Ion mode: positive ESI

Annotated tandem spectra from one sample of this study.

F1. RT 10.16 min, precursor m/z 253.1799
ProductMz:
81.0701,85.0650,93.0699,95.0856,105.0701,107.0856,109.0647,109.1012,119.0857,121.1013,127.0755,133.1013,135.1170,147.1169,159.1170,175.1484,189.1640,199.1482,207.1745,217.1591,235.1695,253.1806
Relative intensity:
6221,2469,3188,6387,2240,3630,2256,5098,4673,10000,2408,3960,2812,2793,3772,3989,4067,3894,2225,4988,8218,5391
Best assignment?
Ion C15H25O3+, likely [M+H]+ of C15H24O3; structure open. Estimated probability 0.94.
Candidates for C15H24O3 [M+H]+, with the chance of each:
  0.15 tricinonoic acid, C=C(C=CC(CCC(C)=O)C(C)C)CCC(=O)O
  0.08 7-methylidene-10-oxo-4-propan-2-ylundec-5-enoic acid, C=C(C=CC(CCC(=O)O)C(C)C)CCC(C)=O
  0.77 something else
Peak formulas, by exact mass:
  81.0701: C6H9+
  85.0650: C5H9O+
  93.0699: C7H9+
  95.0856: C7H11+
  105.0701: C8H9+
  107.0856: C8H11+
  109.0647: C7H9O+
  109.1012: C8H13+
  119.0857: C9H11+
  121.1013: C9H13+
  127.0755: C7H11O2+
  133.1013: C10H13+
  135.1170: C10H15+
  147.1169: C11H15+
  159.1170: C12H15+ (C3H10O3 lost)
  175.1484: C13H19+ (C2H6O3 lost)
  189.1640: C14H21+ (CH2O2 + H2O lost)
  199.1482: C15H19+ (3 H2O lost)
  207.1745: C14H23O+ (CH2O2 lost)
  217.1591: C15H21O+ (2 H2O lost)
  235.1695: C15H23O2+ (H2O lost)
  253.1806: C15H25O3+ (precursor)

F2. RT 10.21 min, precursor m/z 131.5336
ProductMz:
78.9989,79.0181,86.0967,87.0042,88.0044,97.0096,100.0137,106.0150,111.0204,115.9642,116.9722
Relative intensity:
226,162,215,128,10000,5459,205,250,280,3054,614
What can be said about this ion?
No annotation.

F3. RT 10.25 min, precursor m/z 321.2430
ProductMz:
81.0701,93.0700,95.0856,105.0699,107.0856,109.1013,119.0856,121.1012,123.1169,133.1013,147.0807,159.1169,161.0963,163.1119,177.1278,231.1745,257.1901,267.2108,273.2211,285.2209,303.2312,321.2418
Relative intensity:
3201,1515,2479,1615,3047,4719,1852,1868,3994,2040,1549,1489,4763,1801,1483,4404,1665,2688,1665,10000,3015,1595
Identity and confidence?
Ion formula C20H33O3+; adduct and structure open. Estimated probability 1.00.
Peak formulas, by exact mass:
  81.0701: C6H9+
  93.0700: C7H9+
  95.0856: C7H11+
  105.0699: C8H9+
  107.0856: C8H11+
  109.1013: C8H13+
  119.0856: C9H11+
  121.1012: C9H13+
  123.1169: C9H15+
  133.1013: C10H13+
  147.0807: C10H11O+
  159.1169: C12H15+
  161.0963: C11H13O+
  163.1119: C11H15O+
  177.1278: C12H17O+
  231.1745: C16H23O+ (C4H10O2 lost)
  257.1901: C18H25O+ (C2H8O2 lost)
  267.2108: C20H27+ (3 H2O lost)
  273.2211: C19H29O+ (CH4O2 lost)
  285.2209: C20H29O+ (2 H2O lost)
  303.2312: C20H31O2+ (H2O lost)
  321.2418: C20H33O3+ (precursor)

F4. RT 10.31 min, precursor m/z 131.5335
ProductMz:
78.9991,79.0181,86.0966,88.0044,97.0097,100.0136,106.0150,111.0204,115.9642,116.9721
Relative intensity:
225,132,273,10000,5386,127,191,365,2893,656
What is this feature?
Unknown.

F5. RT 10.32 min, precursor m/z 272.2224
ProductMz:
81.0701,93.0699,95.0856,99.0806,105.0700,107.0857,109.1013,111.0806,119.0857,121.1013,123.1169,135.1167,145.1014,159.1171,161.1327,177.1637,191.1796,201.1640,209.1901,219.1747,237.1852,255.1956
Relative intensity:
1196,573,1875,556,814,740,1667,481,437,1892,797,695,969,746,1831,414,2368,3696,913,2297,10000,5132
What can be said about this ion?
Ion C15H30NO3+, likely [M+NH4]+ of C15H26O3; structure open. Estimated probability 0.98.
Peak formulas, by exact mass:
  81.0701: C6H9+
  93.0699: C7H9+
  95.0856: C7H11+
  99.0806: C6H11O+
  105.0700: C8H9+
  107.0857: C8H11+
  109.1013: C8H13+
  111.0806: C7H11O+
  119.0857: C9H11+
  121.1013: C9H13+
  123.1169: C9H15+
  135.1167: C10H15+
  145.1014: C11H13+
  159.1171: C12H15+
  161.1327: C12H17+
  177.1637: C13H21+ (C2H9NO3 lost)
  191.1796: C14H23+ (CH7NO3 lost)
  201.1640: C15H21+ (H9NO3 lost)
  209.1901: C14H25O+ (CH5NO2 lost)
  219.1747: C15H23O+ (2 H2O + NH3 lost)
  237.1852: C15H25O2+ (H2O + NH3 lost)
  255.1956: C15H27O3+ (NH3 lost)

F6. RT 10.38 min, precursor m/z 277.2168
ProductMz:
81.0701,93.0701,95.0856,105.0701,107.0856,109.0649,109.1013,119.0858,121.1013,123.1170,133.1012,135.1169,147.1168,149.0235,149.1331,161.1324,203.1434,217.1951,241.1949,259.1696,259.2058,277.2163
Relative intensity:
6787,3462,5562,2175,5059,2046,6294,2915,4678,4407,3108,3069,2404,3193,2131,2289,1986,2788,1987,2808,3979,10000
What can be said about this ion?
Ion formula C18H29O2+; adduct and structure open. Estimated probability 1.00.
Peak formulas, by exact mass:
  81.0701: C6H9+
  93.0701: C7H9+
  95.0856: C7H11+
  105.0701: C8H9+
  107.0856: C8H11+
  109.0649: C7H9O+
  109.1013: C8H13+
  119.0858: C9H11+
  121.1013: C9H13+
  123.1170: C9H15+
  133.1012: C10H13+
  135.1169: C10H15+
  147.1168: C11H15+
  149.1331: C11H17+
  161.1324: C12H17+
  203.1434: C14H19O+ (C4H10O lost)
  217.1951: C16H25+ (C2H4O2 lost)
  241.1949: C18H25+ (2 H2O lost)
  259.2058: C18H27O+ (H2O lost)
  277.2163: C18H29O2+ (precursor)

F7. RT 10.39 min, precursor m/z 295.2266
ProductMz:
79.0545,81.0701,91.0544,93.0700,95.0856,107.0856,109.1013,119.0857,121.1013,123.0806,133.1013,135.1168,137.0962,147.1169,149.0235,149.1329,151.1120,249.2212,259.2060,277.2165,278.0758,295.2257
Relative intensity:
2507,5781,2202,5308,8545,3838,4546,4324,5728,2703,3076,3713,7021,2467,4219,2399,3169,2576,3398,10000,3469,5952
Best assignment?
Ion formula C18H31O3+; adduct and structure open. Estimated probability 1.00.
Peak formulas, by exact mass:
  79.0545: C6H7+
  81.0701: C6H9+
  91.0544: C7H7+
  93.0700: C7H9+
  95.0856: C7H11+
  107.0856: C8H11+
  109.1013: C8H13+
  119.0857: C9H11+
  121.1013: C9H13+
  123.0806: C8H11O+
  133.1013: C10H13+
  135.1168: C10H15+
  137.0962: C9H13O+
  147.1169: C11H15+
  149.1329: C11H17+
  151.1120: C10H15O+
  249.2212: C17H29O+ (CH2O2 lost)
  259.2060: C18H27O+ (2 H2O lost)
  277.2165: C18H29O2+ (H2O lost)
  295.2257: C18H31O3+ (precursor)

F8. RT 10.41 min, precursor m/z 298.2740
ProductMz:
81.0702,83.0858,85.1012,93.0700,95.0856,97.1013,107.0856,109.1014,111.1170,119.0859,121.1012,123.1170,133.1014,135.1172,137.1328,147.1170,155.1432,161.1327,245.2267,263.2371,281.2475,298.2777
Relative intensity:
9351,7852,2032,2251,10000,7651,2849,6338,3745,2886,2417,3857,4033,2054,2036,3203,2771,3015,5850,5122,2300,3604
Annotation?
Ion formula C18H36NO2+; adduct and structure open. Likely class: Fatty Acyls. Estimated probability 1.00.
Peak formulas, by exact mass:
  81.0702: C6H9+
  83.0858: C6H11+
  85.1012: C6H13+
  93.0700: C7H9+
  95.0856: C7H11+
  97.1013: C7H13+
  107.0856: C8H11+
  109.1014: C8H13+
  111.1170: C8H15+
  119.0859: C9H11+
  121.1012: C9H13+
  123.1170: C9H15+
  133.1014: C10H13+
  135.1172: C10H15+
  137.1328: C10H17+
  147.1170: C11H15+
  155.1432: C10H19O+
  161.1327: C12H17+
  245.2267: C18H29+ (2 H2O + NH3 lost)
  263.2371: C18H31O+ (H2O + NH3 lost)
  281.2475: C18H33O2+ (NH3 lost)
  298.2777: C18H36NO2+ (precursor)

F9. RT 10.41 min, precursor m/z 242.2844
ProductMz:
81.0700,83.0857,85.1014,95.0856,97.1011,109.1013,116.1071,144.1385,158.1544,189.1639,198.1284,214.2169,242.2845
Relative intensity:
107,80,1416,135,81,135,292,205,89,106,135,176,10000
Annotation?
Ion formula C16H36N+; adduct and structure open. Likely class: Organonitrogen compounds. Estimated probability 0.99.
Peak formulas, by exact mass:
  83.0857: C6H11+
  85.1014: C6H13+
  97.1011: C7H13+
  242.2845: C16H36N+ (precursor)

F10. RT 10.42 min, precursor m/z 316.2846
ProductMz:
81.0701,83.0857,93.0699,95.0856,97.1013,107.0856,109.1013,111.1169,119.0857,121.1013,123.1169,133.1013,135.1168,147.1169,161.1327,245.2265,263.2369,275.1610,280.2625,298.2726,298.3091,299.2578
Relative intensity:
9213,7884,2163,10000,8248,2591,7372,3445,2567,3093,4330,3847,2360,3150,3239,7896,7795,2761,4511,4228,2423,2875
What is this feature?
Ion formula C18H38NO3+; adduct and structure open. Estimated probability 1.00.
Peak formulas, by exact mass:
  81.0701: C6H9+
  83.0857: C6H11+
  93.0699: C7H9+
  95.0856: C7H11+
  97.1013: C7H13+
  107.0856: C8H11+
  109.1013: C8H13+
  111.1169: C8H15+
  119.0857: C9H11+
  121.1013: C9H13+
  123.1169: C9H15+
  133.1013: C10H13+
  135.1168: C10H15+
  147.1169: C11H15+
  161.1327: C12H17+
  245.2265: C18H29+ (H9NO3 lost)
  263.2369: C18H31O+ (2 H2O + NH3 lost)
  280.2625: C18H34NO+ (2 H2O lost)
  298.2726: C18H36NO2+ (H2O lost)
  299.2578: C18H35O3+ (NH3 lost)

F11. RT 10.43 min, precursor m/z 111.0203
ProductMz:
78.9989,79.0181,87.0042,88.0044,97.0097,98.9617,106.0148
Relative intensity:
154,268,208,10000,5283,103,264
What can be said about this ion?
No annotation.

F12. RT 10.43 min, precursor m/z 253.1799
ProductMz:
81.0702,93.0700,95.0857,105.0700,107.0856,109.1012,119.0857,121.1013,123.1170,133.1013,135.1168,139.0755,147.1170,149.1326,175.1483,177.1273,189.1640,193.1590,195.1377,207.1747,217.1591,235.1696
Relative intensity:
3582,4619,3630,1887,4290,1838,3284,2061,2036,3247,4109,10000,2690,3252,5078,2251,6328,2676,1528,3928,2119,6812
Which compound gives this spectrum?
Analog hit: 5-hydroxyculmorin | CC1(C)C(O)CCC2(C)C3C(O)CC2(C)C(O)C31 | [M+H-H2O]+ | delta +15.9949 | +O. That gives C15H25O3+. Suggests an extra oxygen (hydroxylated or oxidized form). The link is tentative.
Peak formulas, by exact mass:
  81.0702: C6H9+
  93.0700: C7H9+
  95.0857: C7H11+
  105.0700: C8H9+
  107.0856: C8H11+
  109.1012: C8H13+
  119.0857: C9H11+
  121.1013: C9H13+
  123.1170: C9H15+
  133.1013: C10H13+
  135.1168: C10H15+
  139.0755: C8H11O2+
  147.1170: C11H15+
  149.1326: C11H17+
  175.1483: C13H19+ (C2H6O3 lost)
  177.1273: C12H17O+ (C3H8O2 lost)
  193.1590: C13H21O+ (C2H4O2 lost)
  207.1747: C14H23O+ (CH2O2 lost)
  217.1591: C15H21O+ (2 H2O lost)
  235.1696: C15H23O2+ (H2O lost)

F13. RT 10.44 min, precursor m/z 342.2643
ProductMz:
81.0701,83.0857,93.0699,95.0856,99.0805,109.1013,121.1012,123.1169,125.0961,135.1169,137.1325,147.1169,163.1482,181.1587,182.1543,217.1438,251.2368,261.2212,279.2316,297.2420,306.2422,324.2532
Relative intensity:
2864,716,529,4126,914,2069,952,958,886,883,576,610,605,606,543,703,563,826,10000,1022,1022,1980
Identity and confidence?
Ion formula C19H36NO4+; adduct and structure open. Estimated probability 0.99.
Peak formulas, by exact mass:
  81.0701: C6H9+
  83.0857: C6H11+
  93.0699: C7H9+
  95.0856: C7H11+
  99.0805: C6H11O+
  109.1013: C8H13+
  121.1012: C9H13+
  123.1169: C9H15+
  125.0961: C8H13O+
  135.1169: C10H15+
  137.1325: C10H17+
  147.1169: C11H15+
  163.1482: C12H19+
  181.1587: C12H21O+
  182.1543: C11H20NO+
  217.1438: C11H21O4+
  251.2368: C17H31O+ (C2H5NO3 lost)
  261.2212: C18H29O+ (CH7NO3 lost)
  279.2316: C18H31O2+ (CH5NO2 lost)
  297.2420: C18H33O3+ (CH3NO lost)
  306.2422: C19H32NO2+ (2 H2O lost)
  324.2532: C19H34NO3+ (H2O lost)

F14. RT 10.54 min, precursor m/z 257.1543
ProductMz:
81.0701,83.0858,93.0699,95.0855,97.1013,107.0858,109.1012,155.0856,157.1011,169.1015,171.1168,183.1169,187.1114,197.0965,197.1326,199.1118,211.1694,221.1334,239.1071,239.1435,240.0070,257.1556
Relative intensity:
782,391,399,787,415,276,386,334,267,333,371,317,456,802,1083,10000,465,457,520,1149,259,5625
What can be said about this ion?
Unknown.

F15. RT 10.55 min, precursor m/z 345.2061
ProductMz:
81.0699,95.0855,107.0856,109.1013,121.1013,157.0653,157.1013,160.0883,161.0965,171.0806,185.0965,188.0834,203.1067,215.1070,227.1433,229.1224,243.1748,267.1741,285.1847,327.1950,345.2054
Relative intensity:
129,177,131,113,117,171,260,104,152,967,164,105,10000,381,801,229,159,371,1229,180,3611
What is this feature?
Ion formula C21H29O4+; adduct and structure open. Estimated probability 1.00.
Peak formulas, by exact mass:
  171.0806: C12H11O+
  203.1067: C13H15O2+
  227.1433: C16H19O+
  285.1847: C19H25O2+ (C2H4O2 lost)
  345.2054: C21H29O4+ (precursor)

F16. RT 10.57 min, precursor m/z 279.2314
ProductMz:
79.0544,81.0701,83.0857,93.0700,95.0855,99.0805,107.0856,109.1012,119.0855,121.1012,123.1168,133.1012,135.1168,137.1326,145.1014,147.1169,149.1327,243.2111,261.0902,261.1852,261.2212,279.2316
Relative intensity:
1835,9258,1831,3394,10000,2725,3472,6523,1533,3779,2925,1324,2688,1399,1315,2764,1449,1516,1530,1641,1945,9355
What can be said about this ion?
Ion formula C18H31O2+; adduct and structure open. Likely class: Fatty Acyls. Estimated probability 1.00.
Peak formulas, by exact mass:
  79.0544: C6H7+
  81.0701: C6H9+
  83.0857: C6H11+
  93.0700: C7H9+
  95.0855: C7H11+
  99.0805: C6H11O+
  107.0856: C8H11+
  109.1012: C8H13+
  119.0855: C9H11+
  121.1012: C9H13+
  123.1168: C9H15+
  133.1012: C10H13+
  135.1168: C10H15+
  137.1326: C10H17+
  145.1014: C11H13+
  147.1169: C11H15+
  149.1327: C11H17+
  243.2111: C18H27+ (2 H2O lost)
  261.2212: C18H29O+ (H2O lost)
  279.2316: C18H31O2+ (precursor)

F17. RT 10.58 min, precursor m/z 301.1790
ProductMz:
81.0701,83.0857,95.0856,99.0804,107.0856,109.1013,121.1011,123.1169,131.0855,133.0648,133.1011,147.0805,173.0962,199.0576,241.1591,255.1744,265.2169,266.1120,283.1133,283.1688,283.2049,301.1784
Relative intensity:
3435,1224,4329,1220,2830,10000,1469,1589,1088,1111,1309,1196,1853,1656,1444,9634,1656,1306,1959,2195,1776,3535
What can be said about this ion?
Ion formula C19H25O3+; adduct and structure open. Estimated probability 0.94.
Peak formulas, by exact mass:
  81.0701: C6H9+
  83.0857: C6H11+
  95.0856: C7H11+
  99.0804: C6H11O+
  107.0856: C8H11+
  109.1013: C8H13+
  121.1011: C9H13+
  123.1169: C9H15+
  131.0855: C10H11+
  133.0648: C9H9O+
  133.1011: C10H13+
  147.0805: C10H11O+
  173.0962: C12H13O+
  241.1591: C17H21O+ (C2H4O2 lost)
  255.1744: C18H23O+ (CH2O2 lost)
  283.1688: C19H23O2+ (H2O lost)
  301.1784: C19H25O3+ (precursor)

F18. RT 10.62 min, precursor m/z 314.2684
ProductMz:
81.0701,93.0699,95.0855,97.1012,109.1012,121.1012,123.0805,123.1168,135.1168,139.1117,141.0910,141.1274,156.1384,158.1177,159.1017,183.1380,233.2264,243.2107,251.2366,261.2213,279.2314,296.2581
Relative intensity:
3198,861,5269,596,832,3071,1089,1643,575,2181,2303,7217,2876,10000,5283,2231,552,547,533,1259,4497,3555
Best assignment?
Ion formula C18H36NO3+; adduct and structure open. Estimated probability 1.00.
Peak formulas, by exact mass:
  81.0701: C6H9+
  93.0699: C7H9+
  95.0855: C7H11+
  97.1012: C7H13+
  109.1012: C8H13+
  121.1012: C9H13+
  123.0805: C8H11O+
  123.1168: C9H15+
  135.1168: C10H15+
  139.1117: C9H15O+
  141.0910: C8H13O2+
  141.1274: C9H17O+
  156.1384: C9H18NO+
  158.1177: C8H16NO2+
  159.1017: C8H15O3+
  183.1380: C11H19O2+
  233.2264: C17H29+ (CH7NO3 lost)
  243.2107: C18H27+ (H9NO3 lost)
  251.2366: C17H31O+ (CH5NO2 lost)
  261.2213: C18H29O+ (2 H2O + NH3 lost)
  279.2314: C18H31O2+ (H2O + NH3 lost)
  296.2581: C18H34NO2+ (H2O lost)

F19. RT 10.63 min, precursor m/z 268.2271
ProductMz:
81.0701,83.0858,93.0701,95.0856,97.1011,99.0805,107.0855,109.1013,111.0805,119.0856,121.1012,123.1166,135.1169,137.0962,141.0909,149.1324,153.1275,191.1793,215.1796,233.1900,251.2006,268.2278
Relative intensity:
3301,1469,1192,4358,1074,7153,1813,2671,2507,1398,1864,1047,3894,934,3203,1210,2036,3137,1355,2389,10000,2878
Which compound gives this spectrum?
Ion formula C16H30NO2+; adduct and structure open. Estimated probability 0.99.
Peak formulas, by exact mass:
  81.0701: C6H9+
  83.0858: C6H11+
  93.0701: C7H9+
  95.0856: C7H11+
  97.1011: C7H13+
  99.0805: C6H11O+
  107.0855: C8H11+
  109.1013: C8H13+
  111.0805: C7H11O+
  119.0856: C9H11+
  121.1012: C9H13+
  123.1166: C9H15+
  135.1169: C10H15+
  137.0962: C9H13O+
  141.0909: C8H13O2+
  149.1324: C11H17+
  153.1275: C10H17O+
  191.1793: C14H23+ (C2H7NO2 lost)
  215.1796: C16H23+ (2 H2O + NH3 lost)
  233.1900: C16H25O+ (H2O + NH3 lost)
  251.2006: C16H27O2+ (NH3 lost)
  268.2278: C16H30NO2+ (precursor)

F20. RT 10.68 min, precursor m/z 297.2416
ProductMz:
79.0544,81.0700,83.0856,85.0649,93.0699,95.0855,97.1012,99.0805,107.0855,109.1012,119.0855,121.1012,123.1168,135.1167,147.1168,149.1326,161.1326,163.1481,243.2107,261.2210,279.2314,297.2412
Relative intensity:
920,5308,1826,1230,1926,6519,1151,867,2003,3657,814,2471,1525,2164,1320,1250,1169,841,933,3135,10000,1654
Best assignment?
Ion formula C18H33O3+; adduct and structure open. Estimated probability 1.00.
Peak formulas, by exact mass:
  79.0544: C6H7+
  81.0700: C6H9+
  83.0856: C6H11+
  85.0649: C5H9O+
  93.0699: C7H9+
  95.0855: C7H11+
  97.1012: C7H13+
  99.0805: C6H11O+
  107.0855: C8H11+
  109.1012: C8H13+
  119.0855: C9H11+
  121.1012: C9H13+
  123.1168: C9H15+
  135.1167: C10H15+
  147.1168: C11H15+
  149.1326: C11H17+
  161.1326: C12H17+
  163.1481: C12H19+
  243.2107: C18H27+ (3 H2O lost)
  261.2210: C18H29O+ (2 H2O lost)
  279.2314: C18H31O2+ (H2O lost)
  297.2412: C18H33O3+ (precursor)
